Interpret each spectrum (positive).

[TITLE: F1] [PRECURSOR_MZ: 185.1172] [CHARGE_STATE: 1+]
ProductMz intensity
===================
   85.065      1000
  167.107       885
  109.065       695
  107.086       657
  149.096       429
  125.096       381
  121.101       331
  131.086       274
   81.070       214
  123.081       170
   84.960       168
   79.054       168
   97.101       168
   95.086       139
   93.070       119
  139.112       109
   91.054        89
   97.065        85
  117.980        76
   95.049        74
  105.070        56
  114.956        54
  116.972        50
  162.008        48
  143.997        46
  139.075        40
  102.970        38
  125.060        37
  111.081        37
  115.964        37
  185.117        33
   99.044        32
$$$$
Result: The ion is C10H17O3+. Observed at 254 s.
Assigned peaks: m/z 79.054 C6H7+ | m/z 81.070 C6H9+ | m/z 85.065 C5H9O+ | m/z 91.054 C7H7+ loss of C3H10O3 | m/z 93.070 C7H9+ loss of C3H8O3 | m/z 95.049 C6H7O+ loss of C4H10O2 | m/z 95.086 C7H11+ loss of C3H6O3 | m/z 97.065 C6H9O+ loss of C4H8O2 | m/z 97.101 C7H13+ loss of C3H4O3 | m/z 105.070 C8H9+ loss of C2H8O3 | m/z 107.086 C8H11+ loss of C2H6O3 | m/z 109.065 C7H9O+ loss of C3H8O2 | m/z 121.101 C9H13+ loss of CH2O2 + H2O | m/z 123.081 C8H11O+ loss of C2H6O2 | m/z 125.096 C8H13O+ loss of C2H4O2 | m/z 131.086 C10H11+ loss of 3 H2O | m/z 139.075 C8H11O2+ loss of C2H6O | m/z 139.112 C9H15O+ loss of CH2O2 | m/z 149.096 C10H13O+ loss of 2 H2O | m/z 167.107 C10H15O2+ loss of H2O | m/z 185.117 C10H17O3+ (precursor)

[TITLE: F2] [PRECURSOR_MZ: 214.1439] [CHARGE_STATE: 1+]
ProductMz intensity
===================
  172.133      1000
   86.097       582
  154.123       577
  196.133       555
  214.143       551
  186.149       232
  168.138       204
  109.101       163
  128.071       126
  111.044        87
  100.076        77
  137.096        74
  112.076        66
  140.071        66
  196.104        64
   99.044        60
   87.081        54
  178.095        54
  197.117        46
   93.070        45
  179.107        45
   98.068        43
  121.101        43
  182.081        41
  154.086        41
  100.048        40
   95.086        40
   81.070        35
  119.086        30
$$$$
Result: The ion is C11H20NO3+. Observed at 254 s.
Assigned peaks: m/z 86.097 C5H12N+ | m/z 87.081 C5H11O+ | m/z 93.070 C7H9+ | m/z 95.086 C7H11+ | m/z 99.044 C5H7O2+ | m/z 100.076 C5H10NO+ | m/z 109.101 C8H13+ | m/z 111.044 C6H7O2+ | m/z 112.076 C6H10NO+ | m/z 121.101 C9H13+ loss of C2H7NO3 | m/z 128.071 C6H10NO2+ loss of C5H10O | m/z 137.096 C9H13O+ loss of C2H7NO2 | m/z 140.071 C7H10NO2+ loss of C4H10O | m/z 154.086 C8H12NO2+ loss of C3H8O | m/z 154.123 C9H16NO+ loss of C2H4O2 | m/z 168.138 C10H18NO+ loss of CH2O2 | m/z 172.133 C9H18NO2+ loss of C2H2O | m/z 179.107 C11H15O2+ loss of H2O + NH3 | m/z 186.149 C10H20NO2+ loss of CO | m/z 196.133 C11H18NO2+ loss of H2O | m/z 197.117 C11H17O3+ loss of NH3 | m/z 214.143 C11H20NO3+ (precursor)

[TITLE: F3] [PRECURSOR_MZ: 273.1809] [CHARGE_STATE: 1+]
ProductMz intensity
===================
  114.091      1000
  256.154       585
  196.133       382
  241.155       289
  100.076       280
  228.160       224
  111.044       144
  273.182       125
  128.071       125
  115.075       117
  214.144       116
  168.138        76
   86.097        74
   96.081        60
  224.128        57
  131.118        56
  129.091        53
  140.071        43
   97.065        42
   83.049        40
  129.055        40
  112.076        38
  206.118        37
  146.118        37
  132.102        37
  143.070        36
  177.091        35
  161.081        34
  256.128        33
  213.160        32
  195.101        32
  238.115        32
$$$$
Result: The ion is C13H25N2O4+. Observed at 252 s.
Assigned peaks: m/z 86.097 C5H12N+ | m/z 96.081 C6H10N+ | m/z 97.065 C6H9O+ | m/z 100.076 C5H10NO+ | m/z 111.044 C6H7O2+ | m/z 114.091 C6H12NO+ | m/z 115.075 C6H11O2+ | m/z 128.071 C6H10NO2+ | m/z 129.091 C7H13O2+ | m/z 131.118 C6H15N2O+ | m/z 140.071 C7H10NO2+ | m/z 168.138 C10H18NO+ | m/z 196.133 C11H18NO2+ loss of C2H7NO2 | m/z 214.144 C11H20NO3+ loss of C2H5NO | m/z 224.128 C12H18NO3+ loss of CH7NO | m/z 228.160 C12H22NO3+ loss of CH3NO | m/z 241.155 C12H21N2O3+ loss of CH4O | m/z 256.154 C13H22NO4+ loss of NH3 | m/z 273.182 C13H25N2O4+ (precursor)

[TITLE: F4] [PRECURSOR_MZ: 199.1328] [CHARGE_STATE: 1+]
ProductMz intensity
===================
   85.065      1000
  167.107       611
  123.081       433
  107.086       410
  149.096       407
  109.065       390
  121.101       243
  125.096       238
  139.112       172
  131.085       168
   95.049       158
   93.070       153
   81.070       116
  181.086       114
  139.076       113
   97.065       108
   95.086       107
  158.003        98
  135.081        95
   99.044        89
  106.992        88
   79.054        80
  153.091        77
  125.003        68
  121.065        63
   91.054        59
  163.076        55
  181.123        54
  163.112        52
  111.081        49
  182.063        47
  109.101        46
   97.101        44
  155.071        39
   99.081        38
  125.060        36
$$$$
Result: Ion C11H19O3+, likely [M+H]+ of C11H18O3; structure open. Observed at 252 s.
Assigned peaks: m/z 79.054 C6H7+ | m/z 81.070 C6H9+ | m/z 85.065 C5H9O+ | m/z 91.054 C7H7+ | m/z 93.070 C7H9+ | m/z 95.049 C6H7O+ | m/z 95.086 C7H11+ | m/z 97.065 C6H9O+ | m/z 97.101 C7H13+ | m/z 99.044 C5H7O2+ | m/z 107.086 C8H11+ loss of C3H8O3 | m/z 109.065 C7H9O+ loss of C4H10O2 | m/z 109.101 C8H13+ loss of C3H6O3 | m/z 111.081 C7H11O+ loss of C4H8O2 | m/z 121.065 C8H9O+ loss of C3H10O2 | m/z 121.101 C9H13+ loss of C2H6O3 | m/z 123.081 C8H11O+ loss of C3H8O2 | m/z 125.096 C8H13O+ loss of C3H6O2 | m/z 131.085 C10H11+ loss of CH8O3 | m/z 135.081 C9H11O+ loss of C2H8O2 | m/z 139.076 C8H11O2+ loss of C3H8O | m/z 139.112 C9H15O+ loss of C2H4O2 | m/z 149.096 C10H13O+ loss of CH6O2 | m/z 153.091 C9H13O2+ loss of C2H6O | m/z 163.112 C11H15O+ loss of 2 H2O | m/z 167.107 C10H15O2+ loss of CH4O | m/z 181.123 C11H17O2+ loss of H2O

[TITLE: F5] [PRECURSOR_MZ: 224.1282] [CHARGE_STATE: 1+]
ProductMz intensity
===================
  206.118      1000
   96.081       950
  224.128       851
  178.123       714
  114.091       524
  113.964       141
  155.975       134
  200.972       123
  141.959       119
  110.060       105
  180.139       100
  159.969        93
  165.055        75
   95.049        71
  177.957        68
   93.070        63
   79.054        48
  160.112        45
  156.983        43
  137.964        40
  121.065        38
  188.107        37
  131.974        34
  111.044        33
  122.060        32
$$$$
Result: The ion is C12H18NO3+. Observed at 256 s.
Assigned peaks: m/z 79.054 C6H7+ | m/z 93.070 C7H9+ | m/z 95.049 C6H7O+ | m/z 96.081 C6H10N+ | m/z 110.060 C6H8NO+ | m/z 114.091 C6H12NO+ | m/z 160.112 C11H14N+ loss of CH2O2 + H2O | m/z 165.055 C9H9O3+ loss of C3H9N | m/z 178.123 C11H16NO+ loss of CH2O2 | m/z 180.139 C11H18NO+ loss of CO2 | m/z 206.118 C12H16NO2+ loss of H2O | m/z 224.128 C12H18NO3+ (precursor)

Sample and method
Source given for the study: environmental samples
Instrument: Q Exactive
Setting: coral reef
Material: reef water dissolved organic matter
Study: Moorea2021 Diel PearlJam Recharge
